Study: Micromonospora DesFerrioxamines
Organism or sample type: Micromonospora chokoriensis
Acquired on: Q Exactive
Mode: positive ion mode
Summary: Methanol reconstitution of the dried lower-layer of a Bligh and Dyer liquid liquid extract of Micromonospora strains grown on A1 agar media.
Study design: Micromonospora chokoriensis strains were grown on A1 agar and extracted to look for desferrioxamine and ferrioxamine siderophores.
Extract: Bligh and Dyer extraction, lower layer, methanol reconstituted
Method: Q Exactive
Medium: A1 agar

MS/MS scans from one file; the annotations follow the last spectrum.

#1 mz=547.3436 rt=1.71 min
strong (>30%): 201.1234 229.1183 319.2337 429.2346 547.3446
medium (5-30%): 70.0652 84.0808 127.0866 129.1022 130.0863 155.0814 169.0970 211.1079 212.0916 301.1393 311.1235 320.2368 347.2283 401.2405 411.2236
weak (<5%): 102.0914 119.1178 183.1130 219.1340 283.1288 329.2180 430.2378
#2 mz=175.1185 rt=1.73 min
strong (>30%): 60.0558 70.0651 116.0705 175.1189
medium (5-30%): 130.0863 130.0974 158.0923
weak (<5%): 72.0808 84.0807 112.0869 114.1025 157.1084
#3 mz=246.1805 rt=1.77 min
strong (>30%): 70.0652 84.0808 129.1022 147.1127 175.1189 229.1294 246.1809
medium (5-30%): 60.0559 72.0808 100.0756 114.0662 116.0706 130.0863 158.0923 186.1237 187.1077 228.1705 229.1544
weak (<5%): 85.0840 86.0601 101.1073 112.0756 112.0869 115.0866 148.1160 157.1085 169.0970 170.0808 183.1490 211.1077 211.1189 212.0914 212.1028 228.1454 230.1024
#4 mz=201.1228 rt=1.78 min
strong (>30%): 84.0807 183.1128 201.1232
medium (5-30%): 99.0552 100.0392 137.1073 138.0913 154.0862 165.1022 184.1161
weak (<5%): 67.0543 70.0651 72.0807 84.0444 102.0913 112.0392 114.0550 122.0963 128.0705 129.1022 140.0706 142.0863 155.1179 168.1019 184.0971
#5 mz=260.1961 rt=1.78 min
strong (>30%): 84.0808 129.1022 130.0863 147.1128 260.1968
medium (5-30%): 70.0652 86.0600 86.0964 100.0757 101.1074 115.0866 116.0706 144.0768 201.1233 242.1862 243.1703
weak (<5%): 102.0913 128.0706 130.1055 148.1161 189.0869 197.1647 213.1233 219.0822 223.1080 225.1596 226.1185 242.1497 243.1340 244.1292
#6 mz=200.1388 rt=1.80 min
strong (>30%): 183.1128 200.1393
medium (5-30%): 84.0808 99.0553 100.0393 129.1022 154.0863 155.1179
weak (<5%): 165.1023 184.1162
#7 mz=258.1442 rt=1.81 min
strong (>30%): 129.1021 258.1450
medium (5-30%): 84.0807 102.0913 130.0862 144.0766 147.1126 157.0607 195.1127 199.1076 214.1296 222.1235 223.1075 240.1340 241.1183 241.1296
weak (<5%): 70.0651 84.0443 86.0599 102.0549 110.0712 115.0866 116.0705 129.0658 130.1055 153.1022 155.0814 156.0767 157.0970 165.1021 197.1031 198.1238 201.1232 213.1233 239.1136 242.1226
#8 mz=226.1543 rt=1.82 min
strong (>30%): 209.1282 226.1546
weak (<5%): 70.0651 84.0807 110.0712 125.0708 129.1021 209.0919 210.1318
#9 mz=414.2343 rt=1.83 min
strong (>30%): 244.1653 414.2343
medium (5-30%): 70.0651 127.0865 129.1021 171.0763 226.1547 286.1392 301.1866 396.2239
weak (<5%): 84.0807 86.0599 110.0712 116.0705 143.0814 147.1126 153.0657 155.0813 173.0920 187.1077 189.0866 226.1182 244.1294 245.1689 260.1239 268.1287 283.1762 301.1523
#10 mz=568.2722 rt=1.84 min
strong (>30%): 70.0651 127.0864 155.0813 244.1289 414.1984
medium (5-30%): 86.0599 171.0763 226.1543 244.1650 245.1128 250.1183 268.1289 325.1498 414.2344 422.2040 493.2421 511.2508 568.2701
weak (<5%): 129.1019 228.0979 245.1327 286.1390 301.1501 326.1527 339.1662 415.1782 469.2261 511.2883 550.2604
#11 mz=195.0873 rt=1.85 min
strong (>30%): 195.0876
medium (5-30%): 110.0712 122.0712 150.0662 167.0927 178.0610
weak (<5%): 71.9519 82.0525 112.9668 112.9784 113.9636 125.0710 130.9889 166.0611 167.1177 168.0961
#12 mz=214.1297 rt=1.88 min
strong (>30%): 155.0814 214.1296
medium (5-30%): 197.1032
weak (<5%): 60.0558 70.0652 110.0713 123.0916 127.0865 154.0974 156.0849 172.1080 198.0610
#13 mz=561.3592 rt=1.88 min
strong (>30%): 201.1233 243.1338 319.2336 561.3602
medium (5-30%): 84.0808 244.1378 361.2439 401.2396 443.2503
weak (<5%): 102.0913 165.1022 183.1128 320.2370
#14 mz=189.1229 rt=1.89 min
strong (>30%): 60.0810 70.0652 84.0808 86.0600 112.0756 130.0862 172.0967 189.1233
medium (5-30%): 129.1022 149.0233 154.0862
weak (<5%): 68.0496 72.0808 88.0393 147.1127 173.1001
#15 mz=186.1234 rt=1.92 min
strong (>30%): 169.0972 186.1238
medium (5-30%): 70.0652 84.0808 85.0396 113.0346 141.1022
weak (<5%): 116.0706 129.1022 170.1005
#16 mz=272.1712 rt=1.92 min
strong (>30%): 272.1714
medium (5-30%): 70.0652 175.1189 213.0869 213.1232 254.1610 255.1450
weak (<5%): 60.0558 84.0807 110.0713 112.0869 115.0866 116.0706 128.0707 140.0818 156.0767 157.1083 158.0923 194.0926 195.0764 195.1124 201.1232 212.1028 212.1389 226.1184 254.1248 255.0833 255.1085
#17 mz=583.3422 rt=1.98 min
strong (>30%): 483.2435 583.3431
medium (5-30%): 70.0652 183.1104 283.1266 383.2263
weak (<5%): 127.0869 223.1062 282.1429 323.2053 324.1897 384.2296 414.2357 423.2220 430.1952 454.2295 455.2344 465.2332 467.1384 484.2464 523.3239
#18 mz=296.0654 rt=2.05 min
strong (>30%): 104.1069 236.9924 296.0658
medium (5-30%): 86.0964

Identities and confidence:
1 (547.3436): Ion C24H47N6O8+, likely [M+H]+ of C24H46N6O8; structure open. Estimated probability 0.91.
Assigned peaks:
- 547.3446 C24H47N6O8+ precursor
- 429.2346 C19H33N4O7+
- 347.2283 C15H31N4O5+
- 329.2180 C15H29N4O4+
- 319.2337 C14H31N4O4+
- 301.1393 C13H21N2O6+
- 229.1183 C10H17N2O4+
- 219.1340 C9H19N2O4+
- 212.0916 C10H14NO4+
- 211.1079 C10H15N2O3+
- 201.1234 C9H17N2O3+
- 183.1130 C9H15N2O2+
- 169.0970 C8H13N2O2+
- 155.0814 C7H11N2O2+
- 130.0863 C6H12NO2+
- 129.1022 C6H13N2O+
- 127.0866 C6H11N2O+
- 119.1178 C5H15N2O+
- 84.0808 C5H10N+
- 70.0652 C4H8N+
Candidates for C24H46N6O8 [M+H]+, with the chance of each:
- NCCCCCN(O)C(=O)CCC(=O)NCCCCCN(O)C(=O)CCC(=O)NCCCCCN(O)C=O, p=44%
- CC(=O)N(O)CCCCN=C(O)CCC(=O)N(O)CCCCCN=C(O)CCC(=O)N(O)CCCCCN, p=11%
- something else, p=45%
2 (175.1185): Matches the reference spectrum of Arginine. Formula C6H14N4O2, ion [M+H]+, structure N=C(N)NCCCC(N)C(=O)O.
Assigned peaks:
- 175.1189 C6H15N4O2+ precursor
- 158.0923 C6H12N3O2+
- 157.1084 C6H13N4O+
- 130.0974 C5H12N3O+
- 116.0705 C5H10NO2+
- 114.1025 C5H12N3+
- 112.0869 C5H10N3+
- 72.0808 C4H10N+
- 70.0651 C4H8N+
3 (246.1805): Formula C11H23N3O3 ([M+H]+), rings plus double bonds: 2. No structure assigned.
Assigned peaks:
- 246.1809 C11H24N3O3+ precursor
- 229.1544 C11H21N2O3+
- 228.1705 C11H22N3O2+
- 187.1077 C8H15N2O3+
- 186.1237 C8H16N3O2+
- 158.0923 C6H12N3O2+
- 147.1127 C6H15N2O2+
- 130.0863 C6H12NO2+
- 129.1022 C6H13N2O+
- 116.0706 C5H10NO2+
- 115.0866 C5H11N2O+
- 114.0662 C4H8N3O+
- 112.0869 C5H10N3+
- 112.0756 C6H10NO+
- 101.1073 C5H13N2+
- 100.0756 C5H10NO+
- 86.0601 C4H8NO+
- 84.0808 C5H10N+
- 72.0808 C4H10N+
- 70.0652 C4H8N+
4 (201.1228): The ion is C9H17N2O3+. Estimated probability 0.99.
Assigned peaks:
- 201.1232 C9H17N2O3+ precursor
- 184.0971 C9H14NO3+
- 183.1128 C9H15N2O2+
- 165.1022 C9H13N2O+
- 155.1179 C8H15N2O+
- 154.0862 C8H12NO2+
- 142.0863 C7H12NO2+
- 140.0706 C7H10NO2+
- 138.0913 C8H12NO+
- 137.1073 C8H13N2+
- 129.1022 C6H13N2O+
- 122.0963 C8H12N+
- 112.0392 C5H6NO2+
- 102.0913 C5H12NO+
- 100.0392 C4H6NO2+
- 99.0552 C4H7N2O+
- 84.0807 C5H10N+
- 84.0444 C4H6NO+
- 70.0651 C4H8N+
- 67.0543 C5H7+
5 (260.1961): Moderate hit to H-Lys-Leu-OH, CC(C)CC(NC(=O)C(N)CCCCN)C(=O)O; C12H25N3O3 as [M+H]+. The formula is firmer than the structure. The spectrum does not separate it from isoleucyl-lysine (CCC(C)C(N)C(=O)NC(CCCCN)C(=O)O).
Assigned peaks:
- 260.1968 C12H26N3O3+ precursor
- 243.1703 C12H23N2O3+
- 242.1862 C12H24N3O2+
- 225.1596 C12H21N2O2+
- 197.1647 C11H21N2O+
- 147.1128 C6H15N2O2+
- 130.0863 C6H12NO2+
- 129.1022 C6H13N2O+
- 101.1074 C5H13N2+
- 86.0964 C5H12N+
- 84.0808 C5H10N+
6 (200.1388): The ion is C9H18N3O2+.
Assigned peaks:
- 200.1393 C9H18N3O2+ precursor
- 183.1128 C9H15N2O2+
- 165.1023 C9H13N2O+
- 155.1179 C8H15N2O+
- 154.0863 C8H12NO2+
- 129.1022 C6H13N2O+
- 100.0393 C4H6NO2+
- 99.0553 C4H7N2O+
- 84.0808 C5H10N+
Candidates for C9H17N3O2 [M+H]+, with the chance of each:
- 3-(4-aminobutyl)-6-methylpiperazine-2,5-dione, CC1NC(=O)C(CCCCN)NC1=O, p=42%
- something else, p=58%
7 (258.1442): The ion is C11H20N3O4+. Estimated probability 0.99.
Assigned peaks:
- 258.1450 C11H20N3O4+ precursor
- 241.1183 C11H17N2O4+
- 240.1340 C11H18N3O3+
- 223.1075 C11H15N2O3+
- 222.1235 C11H16N3O2+
- 213.1233 C10H17N2O3+
- 201.1232 C9H17N2O3+
- 199.1076 C9H15N2O3+
- 195.1127 C10H15N2O2+
- 157.0970 C7H13N2O2+
- 157.0607 C6H9N2O3+
- 156.0767 C6H10N3O2+
- 155.0814 C7H11N2O2+
- 153.1022 C8H13N2O+
- 147.1126 C6H15N2O2+
- 144.0766 C5H10N3O2+
- 130.0862 C6H12NO2+
- 129.1021 C6H13N2O+
- 129.0658 C5H9N2O2+
- 116.0705 C5H10NO2+
- 115.0866 C5H11N2O+
- 110.0712 C5H8N3+
- 102.0913 C5H12NO+
- 86.0599 C4H8NO+
- 84.0807 C5H10N+
- 84.0443 C4H6NO+
- 70.0651 C4H8N+
8 (226.1543): The ion is C11H20N3O2+. Estimated probability 0.95.
Assigned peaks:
- 226.1546 C11H20N3O2+ precursor
- 209.1282 C11H17N2O2+
- 125.0708 C6H9N2O+
- 110.0712 C5H8N3+
- 84.0807 C5H10N+
9 (414.2343): The ion is C18H32N5O6+.
Assigned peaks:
- 414.2343 C18H32N5O6+ precursor
- 396.2239 C18H30N5O5+
- 301.1866 C13H25N4O4+
- 286.1392 C12H20N3O5+
- 283.1762 C13H23N4O3+
- 268.1287 C12H18N3O4+
- 260.1239 C10H18N3O5+
- 244.1653 C11H22N3O3+
- 244.1294 C10H18N3O4+
- 226.1547 C11H20N3O2+
- 189.0866 C7H13N2O4+
- 173.0920 C7H13N2O3+
- 171.0763 C7H11N2O3+
- 155.0813 C7H11N2O2+
- 153.0657 C7H9N2O2+
- 147.1126 C6H15N2O2+
- 143.0814 C6H11N2O2+
- 129.1021 C6H13N2O+
- 127.0865 C6H11N2O+
- 86.0599 C4H8NO+
- 84.0807 C5H10N+
- 70.0651 C4H8N+
10 (568.2722): Ion C24H38N7O9+, likely [M+H]+ of C24H37N7O9; structure open. Estimated probability 0.93.
Assigned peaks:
- 568.2701 C24H38N7O9+ precursor
- 550.2604 C24H36N7O8+
- 511.2508 C22H35N6O8+
- 422.2040 C19H28N5O6+
- 414.2344 C18H32N5O6+
- 414.1984 C17H28N5O7+
- 268.1289 C12H18N3O4+
- 250.1183 C12H16N3O3+
- 245.1128 C10H17N2O5+
- 244.1650 C11H22N3O3+
- 244.1289 C10H18N3O4+
- 226.1543 C11H20N3O2+
- 171.0763 C7H11N2O3+
- 155.0813 C7H11N2O2+
- 127.0864 C6H11N2O+
- 86.0599 C4H8NO+
- 70.0651 C4H8N+
11 (195.0873): Ion C8H11N4O2+, likely [M+H]+ of C8H10N4O2; structure open.
Assigned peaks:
- 195.0876 C8H11N4O2+ precursor
- 178.0610 C8H8N3O2+
- 167.0927 C7H11N4O+
- 166.0611 C7H8N3O2+
- 150.0662 C7H8N3O+
- 122.0712 C6H8N3+
- 110.0712 C5H8N3+
Candidates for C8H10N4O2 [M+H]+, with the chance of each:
- Cyclo(-Gly-His), O=C1CNC(=O)C(Cc2cnc[nH]2)N1, p=44%
- something else, p=56%
12 (214.1297): Ion C8H16N5O2+, likely [M+H]+ of C8H15N5O2; structure open. Estimated probability 0.96.
Assigned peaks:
- 214.1296 C8H16N5O2+ precursor
- 197.1032 C8H13N4O2+
- 172.1080 C7H14N3O2+
- 155.0814 C7H11N2O2+
- 154.0974 C7H12N3O+
- 127.0865 C6H11N2O+
- 110.0713 C5H8N3+
- 70.0652 C4H8N+
Candidates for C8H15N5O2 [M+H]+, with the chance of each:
- 2-[3-[(2S)-3,6-dioxopiperazin-2-yl]propyl]guanidine, NC(N)=NCCCC1NC(=O)CNC1=O, p=40%
- CNC(=O)C(CCCN=C(N)N)N=C=O, p=7%
- something else, p=53%
13 (561.3592): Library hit: deferoxamine; C25H48N6O8; [M+H]+; C(CC(=O)N(O)CCCCCNC(=O)CCC(=O)N(O)CCCCCN)C(=O)NCCCCCN(O)C(C)=O.
Assigned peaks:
- 561.3602 C25H49N6O8+ precursor
- 443.2503 C20H35N4O7+
- 401.2396 C18H33N4O6+
- 361.2439 C16H33N4O5+
- 319.2336 C14H31N4O4+
- 243.1338 C11H19N2O4+
- 201.1233 C9H17N2O3+
- 183.1128 C9H15N2O2+
- 165.1022 C9H13N2O+
- 102.0913 C5H12NO+
- 84.0808 C5H10N+
14 (189.1229): Ion C8H17N2O3+, likely [M+H]+ of C8H16N2O3; structure open. Estimated probability 0.88.
Assigned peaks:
- 189.1233 C8H17N2O3+ precursor
- 172.0967 C8H14NO3+
- 154.0862 C8H12NO2+
- 130.0862 C6H12NO2+
- 129.1022 C6H13N2O+
- 112.0756 C6H10NO+
- 86.0600 C4H8NO+
- 84.0808 C5H10N+
- 70.0652 C4H8N+
- 60.0810 C3H10N+
Candidates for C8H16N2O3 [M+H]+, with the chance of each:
- CC(=O)NCCCC(N)CC(=O)O, p=29%
- N-alpha-acetyllysine, CC(=O)NC(CCCCN)C(=O)O, p=11%
- something else, p=60%
15 (186.1234): The ion is C8H16N3O2+. Class: Carboxylic acids and derivatives.
Assigned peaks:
- 186.1238 C8H16N3O2+ precursor
- 169.0972 C8H13N2O2+
- 141.1022 C7H13N2O+
- 116.0706 C5H10NO2+
- 113.0346 C4H5N2O2+
- 85.0396 C3H5N2O+
- 84.0808 C5H10N+
- 70.0652 C4H8N+
Candidates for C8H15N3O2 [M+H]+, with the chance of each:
- NCCCCC1NC(=O)CNC1=O, p=34%
- something else, p=66%
16 (272.1712): Ion C11H22N5O3+, likely [M+H]+ of C11H21N5O3; structure open.
Assigned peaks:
- 272.1714 C11H22N5O3+ precursor
- 255.1450 C11H19N4O3+
- 254.1610 C11H20N5O2+
- 226.1184 C10H16N3O3+
- 213.1232 C10H17N2O3+
- 212.1028 C9H14N3O3+
- 201.1232 C9H17N2O3+
- 195.1124 C10H15N2O2+
- 175.1189 C6H15N4O2+
- 158.0923 C6H12N3O2+
- 157.1083 C6H13N4O+
- 140.0818 C6H10N3O+
- 116.0706 C5H10NO2+
- 115.0866 C5H11N2O+
- 112.0869 C5H10N3+
- 110.0713 C5H8N3+
- 84.0807 C5H10N+
- 70.0652 C4H8N+
17 (583.3422): [M+Na]+ of C25H48N6O8: deferoxamine, CC(=O)N(O)CCCCCNC(=O)CCC(=O)N(O)CCCCCNC(=O)CCC(=O)N(O)CCCCCN, or an isomer much like it.
Assigned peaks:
- 583.3431 C25H48N6NaO8+ precursor
- 523.3239 C25H43N6O6+
- 483.2435 C20H36N4NaO8+
- 454.2295 C20H35N2NaO8+•
- 423.2220 C18H32N4NaO6+
- 383.2263 C16H32N4NaO5+
- 283.1266 C11H20N2NaO5+
- 282.1429 C11H21N3NaO4+
- 183.1104 C7H16N2NaO2+
- 127.0869 C6H11N2O+
- 70.0652 C4H8N+
Candidates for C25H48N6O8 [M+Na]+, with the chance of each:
- deferoxamine, CC(=O)N(O)CCCCCNC(=O)CCC(=O)N(O)CCCCCNC(=O)CCC(=O)N(O)CCCCCN, p=17%
- CCCC(CNC(=O)CCC(=O)N(O)CCCCCN)N(O)C(=O)CCC(=O)NCCCCCN(O)C(C)=O, p=10%
- CCC(=O)N(C(=O)N(O)CCCCCN)C(CC)CCN(O)C(=O)CCC(=O)NCCCCCN(O)C(C)=O, p=9%
- CC(=O)ONCCCCCNC(=O)CCC(=O)N(O)CCCCCNC(=O)CCC(=O)N(O)CCCCCN, p=8%
- something else, p=56%
18 (296.0654): Best structure, with high confidence: Glycero-3-phosphocholine, C[N+](C)(C)CCOP(=O)([O-])OCC(O)CO (C8H20NO6P, [M+K]+).
Assigned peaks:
- 296.0658 C8H20KNO6P+ precursor
- 236.9924 C5H11KO6P+
- 104.1069 C5H14NO+ choline
- 86.0964 C5H12N+
Candidates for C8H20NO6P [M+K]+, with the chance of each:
- Glycero-3-phosphocholine, C[N+](C)(C)CCOP(=O)([O-])OCC(O)CO, p=95%
- something else, p=5%
